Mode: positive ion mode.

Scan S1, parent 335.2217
83.050;100 <C5H7O+> | 113.060;90 <C6H9O2+> | 135.080;13 <C9H11O+> | 151.112;10 <C10H15O+ (C10H16O3 lost)> | 85.065;10 <C5H9O+> | 219.108;9 |
95.049;9 <C6H7O+> | 219.083;8 | 121.102;8 <C9H13+> | 317.096;8
Call: Ion formula C20H31O4+; adduct and structure open. (p = 0.99). Retention 9.7 min.

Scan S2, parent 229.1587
145.101;100 <C11H13+ (C5H8O lost)> | 229.159;88 <C16H21O+ (precursor)> | 81.070;36 <C6H9+ (C10H12O lost)> | 105.070;32 <C8H9+ (C8H12O lost)> | 218.091;31 | 109.065;30 <C7H9O+ (C9H12 lost)> |
211.148;29 <C16H19+ (H2O lost)> | 119.086;27 <C9H11+ (C7H10O lost)> | 93.070;26 <C7H9+ (C9H12O lost)> | 95.086;26 <C7H11+ (C9H10O lost)>
Call: Ion formula C16H21O+; adduct and structure open. (p = 0.99). Retention 9.3 min.

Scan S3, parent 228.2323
228.232;100 <C14H30NO+ (precursor)> | 95.086;23 <C7H11+ (C7H19NO lost)> | 109.101;13 <C8H13+ (C6H17NO lost)> | 81.070;11 <C6H9+ (C8H21NO lost)> | 83.086;10 <C6H11+ (C8H19NO lost)> | 67.055;9 <C5H7+ (C9H23NO lost)> |
175.148;7 | 69.070;7 <C5H9+ (C9H21NO lost)> | 60.045;6 <C2H6NO+ (C12H24 lost)> | 97.102;6 <C7H13+ (C7H17NO lost)>
Call: Likely formula C14H29NO ([M+H]+, ion C14H30NO+). (p = 0.83). Retention 9.5 min.

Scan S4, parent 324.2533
74.097;100 <C4H12N+> | 219.112;16 | 57.071;11 <C4H9+> | 303.332;4
Call: Ion formula C19H34NO3+; adduct and structure open. (p = 0.98). Retention 9.4 min.

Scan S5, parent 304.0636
258.058;100 <C14H12NO2S+ (CH2O2 lost)> | 304.063;66 <C15H14NO4S+ (precursor)> | 160.040;11 <C9H6NO2+ (C6H8O2S lost)> | 216.011;10 <C11H6NO2S+ (C4H8O2 lost)> | 224.071;8 <C14H10NO2+ (CH4O2S lost)> | 204.012;7 <C10H6NO2S+ (C5H8O2 lost)> |
241.032;6 <C14H9O2S+ (CH5NO2 lost)> | 258.089;4 | 226.892;4 | 230.026;4
Call: Likely formula C15H13NO4S ([M+H]+, ion C15H14NO4S+). (p = 0.88). Retention 9.8 min.

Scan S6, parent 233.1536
233.153;100 <C15H21O2+ (precursor)> | 191.143;33 <C13H19O+ (C2H2O lost)> | 69.071;27 <C5H9+ (C10H12O2 lost)> | 187.148;19 <C14H19+ (CH2O2 lost)> | 205.159;19 <C14H21O+ (CO lost)> | 137.096;18 <C9H13O+ (C6H8O lost)> |
147.117;16 <C11H15+ (C4H6O2 lost)> | 215.143;14 <C15H19O+ (H2O lost)> | 173.132;12 <C13H17+ (C2H4O2 lost)> | 145.101;10 <C11H13+ (C4H8O2 lost)>
Call: Ion formula C15H21O2+; adduct and structure open. (p = 1.00). Retention 9.7 min.
Possible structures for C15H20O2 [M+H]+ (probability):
0.24 CC(C=CC1=C(C)C(=O)CCC1(C)C)=CC=O
0.76 not listed

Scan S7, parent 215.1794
215.179;100 <C16H23+ (precursor)> | 159.117;45 <C12H15+ (C4H8 lost)> | 145.101;27 <C11H13+ (C5H10 lost)> | 121.101;21 <C9H13+ (C7H10 lost)> | 173.132;20 <C13H17+ (C3H6 lost)> | 95.086;18 <C7H11+ (C9H12 lost)> |
109.101;15 <C8H13+ (C8H10 lost)> | 133.101;15 <C10H13+ (C6H10 lost)> | 69.070;10 <C5H9+ (C11H14 lost)> | 131.086;10 <C10H11+ (C6H12 lost)>
Call: Ion formula C16H23+; adduct and structure open. (p = 1.00). Retention 9.8 min.

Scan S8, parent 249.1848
249.185;100 <C16H25O2+ (precursor)> | 85.065;91 <C5H9O+ (C11H16O lost)> | 149.096;89 <C10H13O+ (C6H12O lost)> | 121.101;74 <C9H13+ (C7H12O2 lost)> | 147.117;55 <C11H15+ (C5H10O2 lost)> | 83.050;42 <C5H7O+ (C11H18O lost)> |
119.086;40 <C9H11+ (C7H14O2 lost)> | 95.086;32 <C7H11+ (C9H14O2 lost)> | 133.101;30 <C10H13+ (C6H12O2 lost)> | 93.070;28 <C7H9+ (C9H16O2 lost)>
Call: Ion formula C16H25O2+; adduct and structure open. (p = 1.00). Retention 9.5 min.

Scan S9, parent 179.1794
95.086;100 <C7H11+ (C6H12 lost)> | 109.101;89 <C8H13+ (C5H10 lost)> | 81.070;68 <C6H9+ (C7H14 lost)> | 123.117;56 <C9H15+ (C4H8 lost)> | 67.055;27 <C5H7+ (C8H16 lost)> | 179.179;17 <C13H23+ (precursor)> |
69.070;11 <C5H9+ (C8H14 lost)> | 55.055;7 <C4H7+ (C9H16 lost)> | 57.071;7 <C4H9+ (C9H14 lost)> | 137.132;7 <C10H17+ (C3H6 lost)>
Call: Ion formula C13H23+; adduct and structure open. (p = 1.00). Retention 9.5 min.

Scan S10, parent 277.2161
93.070;100 <C7H9+ (C11H20O2 lost)> | 107.086;49 <C8H11+ (C10H18O2 lost)> | 79.055;46 <C6H7+ (C12H22O2 lost)> | 81.070;44 <C6H9+ (C12H20O2 lost)> | 277.216;43 <C18H29O2+ (precursor)> | 121.101;41 <C9H13+ (C9H16O2 lost)> |
105.070;34 <C8H9+ (C10H20O2 lost)> | 119.086;33 <C9H11+ (C9H18O2 lost)> | 67.055;32 <C5H7+> | 95.086;31 <C7H11+ (C11H18O2 lost)>
Call: Ion formula C18H29O2+; adduct and structure open. (p = 1.00). Retention 9.8 min.

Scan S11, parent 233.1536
95.050;100 <C6H7O+ (C9H14O lost)> | 233.154;36 <C15H21O2+ (precursor)> | 109.065;34 <C7H9O+ (C8H12O lost)> | 137.096;27 <C9H13O+ (C6H8O lost)> | 109.101;15 <C8H13+ (C7H8O2 lost)> | 173.132;15 <C13H17+ (C2H4O2 lost)> |
121.101;14 <C9H13+ (C6H8O2 lost)> | 145.101;13 <C11H13+ (C4H8O2 lost)> | 147.117;12 <C11H15+ (C4H6O2 lost)> | 97.065;11 <C6H9O+ (C9H12O lost)>
Call: Ion formula C15H21O2+; adduct and structure open. (p = 1.00). Retention 10.1 min.

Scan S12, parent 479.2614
203.052;100 <C6H12NaO6+> | 479.262;30 <C24H40NaO8+ (precursor)> | 201.036;10 | 299.196;9 | 317.197;4 <C16H29O6+ (C8H11NaO2 lost)> | 241.207;2
Call: Likely formula C24H40O8 ([M+Na]+, ion C24H40NaO8+). (p = 0.99). Retention 9.8 min.

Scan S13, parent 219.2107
219.211;100 <C16H27+ (precursor)> | 121.101;92 <C9H13+ (C7H14 lost)> | 135.117;79 <C10H15+ (C6H12 lost)> | 93.070;65 <C7H9+ (C9H18 lost)> | 149.133;60 <C11H17+ (C5H10 lost)> | 107.086;55 <C8H11+ (C8H16 lost)> |
81.070;54 <C6H9+ (C10H18 lost)> | 203.143;45 | 95.086;43 <C7H11+ (C9H16 lost)> | 109.102;36 <C8H13+ (C8H14 lost)>
Call: Ion formula C16H27+; adduct and structure open. (p = 1.00). Retention 10.0 min.

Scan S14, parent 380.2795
74.097;100 | 113.060;23 <C6H9O2+> | 217.988;22 | 83.050;11 <C5H7O+> | 57.071;9 <C4H9+> | 303.317;5 |
243.172;5 | 235.169;5 <C15H23O2+ (C7H15NO2 lost)> | 135.081;4 <C9H11O+> | 115.096;4
Call: Ion formula C22H38NO4+; adduct and structure open. (p = 0.93). Retention 9.7 min.

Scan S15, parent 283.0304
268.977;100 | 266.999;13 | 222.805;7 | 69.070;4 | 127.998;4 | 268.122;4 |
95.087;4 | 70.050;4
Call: Unknown. Retention 10.2 min.

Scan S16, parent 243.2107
243.211;100 <C18H27+ (precursor)> | 131.086;52 <C10H11+ (C8H16 lost)> | 173.132;44 <C13H17+ (C5H10 lost)> | 159.117;34 <C12H15+ (C6H12 lost)> | 145.101;31 <C11H13+ (C7H14 lost)> | 187.149;27 <C14H19+ (C4H8 lost)> |
121.101;15 <C9H13+ (C9H14 lost)> | 161.133;14 <C12H17+ (C6H10 lost)> | 119.086;14 <C9H11+ (C9H16 lost)> | 95.086;14 <C7H11+ (C11H16 lost)>
Call: Ion formula C18H27+; adduct and structure open. (p = 1.00). Retention 10.0 min.
Possible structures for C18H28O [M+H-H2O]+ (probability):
0.04 CCC=CCC=CCC=CC=CC(O)CC=CCC (in silico)
0.03 CCC=CCC=CC=CC(O)CC=CCC=CCC (in silico)
0.03 CCC=CCC=CCC=CCC=CC=CC(O)CC (in silico)
0.90 not listed

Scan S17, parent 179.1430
81.070;100 <C6H9+ (C6H10O lost)> | 179.143;98 <C12H19O+ (precursor)> | 95.086;89 <C7H11+ (C5H8O lost)> | 161.132;84 <C12H17+ (H2O lost)> | 67.055;49 <C5H7+ (C7H12O lost)> | 119.086;38 <C9H11+ (C3H8O lost)> |
135.117;31 <C10H15+ (C2H4O lost)> | 133.101;26 <C10H13+ (C2H6O lost)> | 105.070;21 <C8H9+ (C4H10O lost)> | 93.070;21 <C7H9+ (C5H10O lost)>
Call: Ion formula C12H19O+; adduct and structure open. (p = 1.00). Retention 10.4 min.

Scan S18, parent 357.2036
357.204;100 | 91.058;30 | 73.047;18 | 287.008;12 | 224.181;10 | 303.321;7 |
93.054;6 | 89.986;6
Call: No confident match or formula. Retention 9.4 min.

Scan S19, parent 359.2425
85.029;100 <C4H5O2+> | 109.101;97 <C8H13+> | 85.065;74 <C5H9O+> | 95.086;59 <C7H11+> | 123.117;55 <C9H15+> | 81.070;55 <C6H9+> |
69.071;23 <C5H9+> | 121.101;22 <C9H13+> | 107.086;22 <C8H11+> | 135.117;21 <C10H15+>
Call: Ion formula C19H35O6+; adduct and structure open. (p = 0.99). Retention 9.6 min.

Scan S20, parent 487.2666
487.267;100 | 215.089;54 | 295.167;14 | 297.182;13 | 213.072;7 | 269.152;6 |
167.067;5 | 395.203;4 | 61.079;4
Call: No confident match or formula. Retention 10.0 min.

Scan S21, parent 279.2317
81.070;100 <C6H9+ (C12H22O2 lost)> | 95.086;85 <C7H11+ (C11H20O2 lost)> | 67.055;84 <C5H7+> | 109.102;32 <C8H13+ (C10H18O2 lost)> | 123.117;16 <C9H15+ (C9H16O2 lost)> | 121.101;14 <C9H13+ (C9H18O2 lost)> |
93.070;13 <C7H9+ (C11H22O2 lost)> | 279.232;13 <C18H31O2+ (precursor)> | 107.086;12 <C8H11+ (C10H20O2 lost)> | 69.071;12 <C5H9+>
Call: Ion formula C18H31O2+; adduct and structure open. Class: Fatty Acyls. (p = 1.00). Retention 10.1 min.

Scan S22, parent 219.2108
219.210;100 <C16H27+ (precursor)> | 121.102;99 <C9H13+ (C7H14 lost)> | 135.117;85 <C10H15+ (C6H12 lost)> | 93.070;72 <C7H9+ (C9H18 lost)> | 149.133;69 <C11H17+ (C5H10 lost)> | 95.086;65 <C7H11+ (C9H16 lost)> |
107.086;63 <C8H11+ (C8H16 lost)> | 203.143;63 | 81.070;55 <C6H9+ (C10H18 lost)> | 163.148;46 <C12H19+ (C4H8 lost)>
Call: Ion formula C16H27+; adduct and structure open. (p = 1.00). Retention 10.3 min.

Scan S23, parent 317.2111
135.081;100 <C9H11O+ (C11H18O2 lost)> | 121.101;21 <C9H13+ (C11H16O3 lost)> | 167.106;19 | 151.112;16 <C10H15O+ (C10H14O2 lost)> | 83.049;15 <C5H7O+> | 123.117;15 <C9H15+ (C11H14O3 lost)> |
95.086;13 <C7H11+> | 81.070;12 <C6H9+> | 317.208;12 <C20H29O3+ (precursor)> | 139.112;12 <C9H15O+ (C11H14O2 lost)>
Call: Ion formula C20H29O3+; adduct and structure open. (p = 1.00). Retention 9.7 min.

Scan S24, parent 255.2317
83.086;100 <C6H11+ (C10H20O2 lost)> | 69.071;99 <C5H9+ (C11H22O2 lost)> | 57.071;94 <C4H9+ (C12H22O2 lost)> | 195.138;76 | 71.086;65 <C5H11+ (C11H20O2 lost)> | 97.102;62 <C7H13+ (C9H18O2 lost)> |
149.133;53 | 81.070;51 <C6H9+ (C10H22O2 lost)> | 95.086;47 <C7H11+ (C9H20O2 lost)> | 109.102;43 <C8H13+ (C8H18O2 lost)>
Call: Ion formula C16H31O2+; adduct and structure open. (p = 1.00). Retention 9.7 min.

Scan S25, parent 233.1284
233.129;100 <C13H17N2O2+ (precursor)> | 191.118;23 <C11H15N2O+ (C2H2O lost)> | 150.092;9 <C9H12NO+ (C4H5NO lost)> | 95.049;9 <C6H7O+ (C7H10N2O lost)> | 192.102;9 <C11H14NO2+ (C2H3N lost)> | 81.070;7 <C6H9+ (C7H8N2O2 lost)> |
174.091;6 <C11H12NO+ (C2H5NO lost)> | 190.111;5 <C11H14N2O+•> | 163.087;5 <C9H11N2O+ (C4H6O lost)> | 137.096;5 <C9H13O+ (C4H4N2O lost)>
Call: Ion formula C13H17N2O2+; adduct and structure open. (p = 0.94). Retention 10.0 min.

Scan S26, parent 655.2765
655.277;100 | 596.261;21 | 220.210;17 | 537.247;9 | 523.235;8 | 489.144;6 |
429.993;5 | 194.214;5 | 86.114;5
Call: No annotation. Retention 9.5 min.

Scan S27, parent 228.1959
95.086;100 <C7H11+ (C6H15NO2 lost)> | 109.102;54 <C8H13+ (C5H13NO2 lost)> | 83.086;43 <C6H11+ (C7H15NO2 lost)> | 81.070;42 <C6H9+ (C7H17NO2 lost)> | 175.148;35 <C13H19+ (2 H2O + NH3 lost)> | 67.055;34 <C5H7+ (C8H19NO2 lost)> |
55.055;24 <C4H7+ (C9H19NO2 lost)> | 97.101;18 <C7H13+ (C6H13NO2 lost)> | 69.070;17 <C5H9+ (C8H17NO2 lost)> | 60.045;12 <C2H6NO+ (C11H20O lost)>
Call: Ion formula C13H26NO2+; adduct and structure open. (p = 1.00). Retention 9.4 min.

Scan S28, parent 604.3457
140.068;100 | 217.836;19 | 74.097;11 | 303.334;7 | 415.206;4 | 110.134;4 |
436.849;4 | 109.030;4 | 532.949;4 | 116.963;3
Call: Not annotated. Retention 10.0 min.

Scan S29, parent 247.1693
145.101;100 <C11H13+ (C5H10O2 lost)> | 109.065;39 <C7H9O+ (C9H14O lost)> | 81.070;37 <C6H9+ (C10H14O2 lost)> | 105.070;35 <C8H9+ (C8H14O2 lost)> | 93.070;24 <C7H9+ (C9H14O2 lost)> | 173.096;22 <C12H13O+ (C4H10O lost)> |
187.148;19 <C14H19+ (C2H4O2 lost)> | 159.117;17 <C12H15+ (C4H8O2 lost)> | 119.086;15 <C9H11+ (C7H12O2 lost)> | 121.101;14 <C9H13+ (C7H10O2 lost)>
Call: Ion formula C16H23O2+; adduct and structure open. (p = 1.00). Retention 9.4 min.

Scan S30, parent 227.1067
156.094;100 <C12H12+•> | 227.107;88 <C15H15O2+ (precursor)> | 199.112;70 <C14H15O+ (CO lost)> | 184.088;46 <C13H12O+•> | 90.977;25 | 143.086;22 <C11H11+ (C4H4O2 lost)> |
142.078;21 <C11H10+•> | 171.117;20 <C13H15+ (C2O2 lost)> | 141.070;17 <C11H9+ (C4H6O2 lost)> | 129.070;16 <C10H9+ (C5H6O2 lost)>
Call: Level 4: C15H15O2+. Retention 9.3 min.

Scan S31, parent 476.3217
81.070;100 <C6H9+> | 95.086;84 <C7H11+> | 67.055;71 <C5H7+> | 279.232;41 <C18H31O2+ (C6H15NO6 lost)> | 109.101;31 <C8H13+> | 123.117;21 <C9H15+> |
121.101;20 <C9H13+> | 217.995;20 | 135.117;17 <C10H15+> | 137.133;16 <C10H17+>
Call: Likely formula C24H42O8 ([M+NH4]+, ion C24H46NO8+). (p = 0.91). Retention 10.1 min.

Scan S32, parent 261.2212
243.211;100 <C18H27+ (H2O lost)> | 261.221;62 <C18H29O+ (precursor)> | 93.070;31 <C7H9+ (C11H20O lost)> | 121.102;30 <C9H13+ (C9H16O lost)> | 173.132;29 <C13H17+ (C5H12O lost)> | 81.071;28 <C6H9+ (C12H20O lost)> |
145.101;28 <C11H13+ (C7H16O lost)> | 131.086;28 <C10H11+ (C8H18O lost)> | 95.086;25 <C7H11+ (C11H18O lost)> | 133.101;21 <C10H13+ (C8H16O lost)>
Call: Ion formula C18H29O+; adduct and structure open. Class: Fatty Acyls. (p = 1.00). Retention 10.0 min.

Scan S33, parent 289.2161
173.132;100 <C13H17+ (C6H12O2 lost)> | 159.117;74 <C12H15+ (C7H14O2 lost)> | 145.101;71 <C11H13+ (C8H16O2 lost)> | 289.216;60 <C19H29O2+ (precursor)> | 95.086;52 <C7H11+ (C12H18O2 lost)> | 107.086;52 <C8H11+ (C11H18O2 lost)> |
119.086;52 <C9H11+ (C10H18O2 lost)> | 157.101;47 <C12H13+ (C7H16O2 lost)> | 81.070;45 <C6H9+> | 201.164;43 <C15H21+ (C4H8O2 lost)>
Call: Likely formula C19H28O2 ([M+H]+, ion C19H29O2+). Class: Steroids and steroid derivatives. (p = 0.78). Retention 9.3 min.

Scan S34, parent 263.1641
263.164;100 <C16H23O3+ (precursor)> | 161.096;25 <C11H13O+ (C5H10O2 lost)> | 147.080;24 <C10H11O+ (C6H12O2 lost)> | 95.086;15 <C7H11+ (C9H12O3 lost)> | 81.070;14 <C6H9+ (C10H14O3 lost)> | 203.144;12 <C14H19O+ (C2H4O2 lost)> |
119.085;11 <C9H11+ (C7H12O3 lost)> | 133.101;11 <C10H13+ (C6H10O3 lost)> | 185.132;10 <C14H17+ (C2H6O3 lost)> | 121.101;10 <C9H13+ (C7H10O3 lost)>
Call: Ion formula C16H23O3+; adduct and structure open. (p = 1.00). Retention 9.3 min.

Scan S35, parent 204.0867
126.055;100 <C6H8NO2+ (C2H6O3 lost)> | 84.045;90 <C4H6NO+ (C4H8O4 lost)> | 138.055;50 <C7H8NO2+ (CH6O3 lost)> | 144.066;17 <C6H10NO3+ (C2H4O2 lost)> | 61.029;10 <C2H5O2+ (C6H9NO3 lost)> | 96.045;7 <C5H6NO+ (C3H8O4 lost)> |
98.060;7 <C5H8NO+ (C3H6O4 lost)> | 204.087;6 <C8H14NO5+ (precursor)> | 168.065;5 <C8H10NO3+ (2 H2O lost)> | 80.021;3
Call: Ion formula C8H14NO5+; adduct and structure open. Class: Organooxygen compounds. (p = 1.00). Retention 10.1 min.

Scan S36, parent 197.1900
95.086;100 <C7H11+ (C6H14O lost)> | 123.117;90 <C9H15+ (C4H10O lost)> | 109.101;80 <C8H13+ (C5H12O lost)> | 81.070;66 <C6H9+ (C7H16O lost)> | 57.071;63 <C4H9+ (C9H16O lost)> | 71.086;60 <C5H11+ (C8H14O lost)> |
69.071;35 <C5H9+ (C8H16O lost)> | 97.102;34 <C7H13+ (C6H12O lost)> | 83.086;32 <C6H11+ (C7H14O lost)> | 197.190;27 <C13H25O+ (precursor)>
Call: Ion formula C13H25O+; adduct and structure open. (p = 0.92). Retention 9.5 min.

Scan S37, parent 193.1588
193.159;100 <C13H21O+ (precursor)> | 175.148;99 <C13H19+ (H2O lost)> | 95.086;60 <C7H11+ (C6H10O lost)> | 119.086;42 <C9H11+ (C4H10O lost)> | 109.102;40 <C8H13+ (C5H8O lost)> | 81.070;38 <C6H9+ (C7H12O lost)> |
133.101;36 <C10H13+ (C3H8O lost)> | 107.086;29 <C8H11+ (C5H10O lost)> | 93.070;27 <C7H9+ (C6H12O lost)> | 149.133;23 <C11H17+ (C2H4O lost)>
Call: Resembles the [M+H-2H2O]+ spectrum of 12-Hydroxy lauric acid (O=C(O)CCCCCCCCCCCO, m/z 181.1587); the precursor differs by +C. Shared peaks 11, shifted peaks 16. That gives C13H21O+. Retention 10.4 min.

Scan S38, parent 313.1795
135.081;100 <C9H11O+ (C11H14O2 lost)> | 139.112;30 <C9H15O+ (C11H10O2 lost)> | 137.096;26 <C9H13O+ (C11H12O2 lost)> | 221.137;9 | 165.092;5 <C10H13O2+ (C10H12O lost)> | 95.086;5 <C7H11+> |
187.112;4 <C13H15O+ (C7H10O2 lost)> | 121.101;4 | 93.114;3 | 95.049;3
Call: Ion formula C20H25O3+; adduct and structure open. (p = 0.91). Retention 9.4 min.

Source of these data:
Organism: Synechocystis sp. PCC 6803 substr. GT-T
Acquired on: Q Exactive HF
Preparation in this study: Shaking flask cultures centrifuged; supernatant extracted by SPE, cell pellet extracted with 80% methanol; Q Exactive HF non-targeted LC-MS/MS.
Setting: shaking flask culture
Extract: solid phase extraction
Material: culture supernatant
Data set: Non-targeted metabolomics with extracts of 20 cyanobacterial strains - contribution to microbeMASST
